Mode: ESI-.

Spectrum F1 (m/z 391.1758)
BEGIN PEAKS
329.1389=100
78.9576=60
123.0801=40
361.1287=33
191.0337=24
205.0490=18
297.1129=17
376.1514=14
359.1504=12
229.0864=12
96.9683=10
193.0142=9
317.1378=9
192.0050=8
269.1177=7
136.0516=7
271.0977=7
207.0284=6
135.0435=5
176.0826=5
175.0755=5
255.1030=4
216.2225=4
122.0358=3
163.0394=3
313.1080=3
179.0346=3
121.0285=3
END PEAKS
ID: Composition C21H27O7-; not identified further. Estimated probability 0.98.
Peak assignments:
- m/z 175.0755 C11H11O2-
- m/z 193.0142 C9H5O5-
- m/z 229.0864 C14H13O3-
- m/z 255.1030 C16H15O3-
- m/z 269.1177 C17H17O3-
- m/z 271.0977 C16H15O4-
- m/z 297.1129 C18H17O4- (loss of C3H10O3)
- m/z 329.1389 C19H21O5- (loss of C2H6O2)
- m/z 359.1504 C20H23O6- (loss of CH4O)
- m/z 361.1287 C19H21O7- (loss of C2H6)

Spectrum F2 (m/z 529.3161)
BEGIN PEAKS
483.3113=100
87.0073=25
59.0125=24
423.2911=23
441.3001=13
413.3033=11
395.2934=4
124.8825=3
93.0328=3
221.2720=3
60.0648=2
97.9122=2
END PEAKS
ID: Composition C31H45O7-; not identified further. Estimated probability 0.99.
Peak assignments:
- m/z 423.2911 C28H39O3-
- m/z 441.3001 C28H41O4- (loss of C3H4O3)
- m/z 483.3113 C30H43O5- (loss of CH2O2)

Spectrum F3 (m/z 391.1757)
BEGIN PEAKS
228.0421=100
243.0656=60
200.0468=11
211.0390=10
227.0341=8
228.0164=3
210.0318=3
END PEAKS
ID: Composition C21H27O7-; not identified further. Class: Benzene and substituted derivatives. Estimated probability 0.98.
Peak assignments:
- m/z 228.0421 C13H8O4-•
- m/z 243.0656 C14H11O4-

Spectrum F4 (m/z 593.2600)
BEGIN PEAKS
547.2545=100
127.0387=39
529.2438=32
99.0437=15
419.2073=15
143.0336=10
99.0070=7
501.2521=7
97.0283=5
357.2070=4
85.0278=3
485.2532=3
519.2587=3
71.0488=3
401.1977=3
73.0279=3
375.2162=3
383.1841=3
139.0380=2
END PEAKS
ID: Composition C30H41O12-; not identified further. Estimated probability 1.00.
Peak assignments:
- m/z 419.2073 C23H31O7-
- m/z 529.2438 C29H37O9- (loss of CH2O2 + H2O)
- m/z 547.2545 C29H39O10- (loss of CH2O2)

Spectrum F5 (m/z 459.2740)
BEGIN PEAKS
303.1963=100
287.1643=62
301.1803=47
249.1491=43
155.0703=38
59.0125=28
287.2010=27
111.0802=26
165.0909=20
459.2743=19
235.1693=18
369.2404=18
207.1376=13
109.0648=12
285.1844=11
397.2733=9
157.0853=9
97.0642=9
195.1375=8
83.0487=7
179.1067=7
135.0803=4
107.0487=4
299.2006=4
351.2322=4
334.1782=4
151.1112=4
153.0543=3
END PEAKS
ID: C27H39O6-; most likely C27H40O6 as [M-H]-. No structure assigned. Estimated probability 0.99.
Ranked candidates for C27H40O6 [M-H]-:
- Lucidenic acid N, CC(CCC(=O)O)C1CC(=O)C2(C)C3=C(C(=O)CC12C)C1(C)CCC(O)C(C)(C)C1CC3O, p=0.11
- none of these, p=0.89
Peak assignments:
- m/z 249.1491 C15H21O3-
- m/z 287.1643 C18H23O3-
- m/z 287.2010 C19H27O2-
- m/z 301.1803 C19H25O3-
- m/z 303.1963 C19H27O3-
- m/z 459.2743 C27H39O6- precursor

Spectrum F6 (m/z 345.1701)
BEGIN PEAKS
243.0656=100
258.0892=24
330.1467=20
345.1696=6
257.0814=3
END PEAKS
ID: C20H25O5-; most likely C20H26O5 as [M-H]-. No structure assigned. Estimated probability 1.00.
Ranked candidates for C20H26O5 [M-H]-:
- COc1cc(C(c2ccc(O)c(OC)c2)C(C)C(C)CO)ccc1O, p=0.49
- COc1cc(C(c2ccc(O)c(OC)c2)C(CO)C(C)C)ccc1O, p=0.03
- none of these, p=0.48
Peak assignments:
- m/z 243.0656 C14H11O4-
- m/z 258.0892 C15H14O4-•
- m/z 330.1467 C19H22O5-•
- m/z 345.1696 C20H25O5- precursor
